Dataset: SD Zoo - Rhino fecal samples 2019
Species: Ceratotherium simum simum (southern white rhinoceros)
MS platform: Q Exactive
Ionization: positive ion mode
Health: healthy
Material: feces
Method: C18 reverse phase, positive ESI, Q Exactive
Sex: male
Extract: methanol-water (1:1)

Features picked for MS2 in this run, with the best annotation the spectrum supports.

{"id": "F1", "pepmass": 188.0914, "z": "1+", "rt_sec": 24, "m_z": [56.050,70.065,84.044,84.081,86.096,96.081,107.073,110.060,111.091,124.075,128.070,129.102,130.087,141.101,142.049,142.086,142.122,152.070,155.081,170.081,170.117,188.091], "int": [19,9,63,17,10,16,11,7,8,24,50,8,12,10,9,82,26,10,37,100,18,42], "label": ["C3H6N+","C4H8N+","C4H6NO+","C5H10N+","C5H12N+","C6H10N+ (C2H4O4 lost)","C7H9N+•","C6H8NO+ (C2H6O3 lost)","","C7H10NO+ (CH2O2 + H2O lost)","C6H10NO2+ (C2H4O2 lost)","","C6H12NO2+ (C2H2O2 lost)","","C6H8NO3+ (C2H6O lost)","C7H12NO2+ (CH2O2 lost)","","C8H10NO2+ (2 H2O lost)","","C8H12NO3+ (H2O lost)","","precursor"]}
Call: Likely formula C8H13NO4 ([M+H]+, ion C8H14NO4+).

{"id": "F2", "pepmass": 160.0755, "z": "1+", "rt_sec": 28, "m_z": [72.081,72.937,84.080,86.060,90.947,98.096,101.059,105.070,113.964,114.091,114.127,115.054,117.057,118.065,131.974,132.044,132.081,133.065,133.084,142.065,142.086,160.076], "int": [3,2,1,6,2,2,5,1,11,4,2,3,2,4,5,8,22,1,1,7,2,100], "label": ["","","","","","","","C8H9+ (C2HNO lost)","","","","C9H7+ (CH3NO lost)","","C8H8N+ (C2H2O lost)","","C8H6NO+ (C2H4 lost)","C9H10N+ (CO lost)","C9H9O+ (HCN lost)","","C10H8N+ (H2O lost)","","precursor"]}
Call: Ion formula C10H10NO+; adduct and structure open.

{"id": "F3", "pepmass": 305.1491, "z": "1+", "rt_sec": 30, "m_z": [106.064,115.997,165.078,166.086,173.043,187.065,259.145,260.128,270.112,287.138,305.150], "int": [4,4,24,16,4,4,4,5,7,67,100], "label": ["C7H8N+","C3H2NO4+","C9H11NO2+•","C9H12NO2+","","","","C15H18NO3+ (CH3NO lost)","C16H16NO3+ (H2O + NH3 lost)","C16H19N2O3+ (H2O lost)","precursor"]}
Call: Ion formula C16H21N2O4+; adduct and structure open.

{"id": "F4", "pepmass": 233.0444, "z": "1+", "rt_sec": 31, "m_z": [68.062,74.060,84.960,86.096,123.043,131.049,132.101,133.065,149.059,159.044,161.060,163.039,177.055,187.038,189.054,191.033,205.049,215.033,216.037,233.044], "int": [5,15,6,7,7,31,5,6,6,22,16,8,12,74,100,11,13,94,8,86], "label": ["","","","","","C9H7O+","","C9H9O+ (C3O4 lost)","C9H9O2+ (C3O3 lost)","C10H7O2+ (C2H2O3 lost)","C10H9O2+ (C2O3 lost)","C9H7O3+ (C3H2O2 lost)","C10H9O3+ (C2O2 lost)","C11H7O3+ (CH2O2 lost)","C11H9O3+ (CO2 lost)","C10H7O4+ (C2H2O lost)","C11H9O4+ (CO lost)","C12H7O4+ (H2O lost)","","precursor"]}
Call: Likely formula C12H8O5 ([M+H]+, ion C12H9O5+).
Possible structures for C12H8O5 [M+H]+ (probability): 2-(5-hydroxy-1,4-dioxonaphthalen-2-yl)acetic acid, O=C(O)CC1=CC(=O)c2c(O)cccc2C1=O: 9%; 3-(6-hydroxy-4-oxochromen-3-yl)prop-2-enoic acid, O=C(O)C=Cc1coc2ccc(O)cc2c1=O: 3%; not listed: 88%

{"id": "F5", "pepmass": 199.1437, "z": "1+", "rt_sec": 31, "m_z": [57.070,70.065,74.097,84.081,93.070,107.048,107.085,110.060,112.039,116.070,121.064,122.060,136.076,140.070,152.069,153.017,154.086,164.070,164.107,176.980,182.081,199.144], "int": [1,27,2,4,3,1,2,2,1,34,2,11,12,22,1,1,9,4,3,4,23,100], "label": ["C4H9+","C4H8N+","C4H12N+","C5H10N+","C7H9+","","C8H11+ (C2H8N2O2 lost)","C6H8NO+ (C4H11NO lost)","","C5H10NO2+ (C5H9N lost)","C8H9O+ (C2H10N2O lost)","C7H8NO+ (C3H11NO lost)","C8H10NO+ (C2H9NO lost)","C7H10NO2+ (C3H9N lost)","","","C8H12NO2+ (C2H7N lost)","","C10H14NO+ (H2O + NH3 lost)","","","precursor"]}
Call: Ion formula C10H19N2O2+; adduct and structure open.
Possible structures for C10H15NO2 [M+NH4]+ (probability): Etilefrine, CCNCC(O)c1cccc(O)c1: 46%; Oxilofrine, CNC(C)C(O)c1ccc(O)cc1: 8%; not listed: 46%
